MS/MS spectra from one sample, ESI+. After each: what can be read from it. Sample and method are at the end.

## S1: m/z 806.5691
70.065,0.06 [C4H8N+];84.081,0.03;86.096,0.23 [C5H12N+];104.107,0.03;110.071,0.03;125.000,0.14;184.073,1.00;303.743,0.05;303.763,0.05
What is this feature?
[M+H]+ of PC 38:6, C46H80NO8P (rule-based lipid annotation). Eluted at 7.4 min. Collision energy 40.

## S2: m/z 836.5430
86.096,0.21;110.849,0.14;116.147,0.14;134.833,0.16;184.074,1.00;303.750,0.63;303.768,0.24;332.032,0.17 [C15H11NO6P+];341.371,0.15;360.346,0.15 [C21H46NO3+];419.198,0.17;455.267,0.15 [C27H37NO5+•];651.532,0.76;680.832,0.19;721.843,0.15;760.216,0.14;784.805,0.17
Which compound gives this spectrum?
Lipid: PS 40:6 (C46H78NO10P, [M+H]+). Eluted at 7.2 min. Collision energy 40.

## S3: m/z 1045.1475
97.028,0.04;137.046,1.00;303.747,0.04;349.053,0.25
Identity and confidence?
No confident match or formula. Eluted at 1.0 min. Collision energy 40.

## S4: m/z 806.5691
70.065,0.12 [C4H8N+];84.081,0.13 [C5H10N+];86.096,0.29 [C5H12N+];132.087,0.15;147.975,0.13;184.073,1.00;303.762,0.34;356.689,0.14;512.928,0.12;797.208,0.13
Best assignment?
Fragments are those of a phosphatidylcholine. Mass fits PC 38:6, C46H80NO8P, as [M+H]+. Sum composition; the individual chains are not resolved. Eluted at 5.4 min. Collision energy 40.

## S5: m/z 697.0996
97.028,0.05 [C5H5O2+];137.046,1.00 [C5H5N4O+];349.054,0.10
Which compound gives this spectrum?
The ion is C20H27N8O16P2+. Class: Purine nucleotides. Eluted at 1.0 min. Collision energy 40.
Candidates for C10H13N4O8P [2M+H]+, with the chance of each: Inosine-5'-monophosphate, O=c1nc[nH]c2c1ncn2C1OC(COP(=O)(O)O)C(O)C1O, p=0.30; not listed, p=0.70

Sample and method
Source: Homo sapiens
Acquired on: Thermo Q Exactive HF-X Orbitrap
Material: monocytes (cultured cells)
Method: reversed phase C18, positive mode
Treatment: beta-glucan
Sample metadata: sample source: Cultured cells
Study: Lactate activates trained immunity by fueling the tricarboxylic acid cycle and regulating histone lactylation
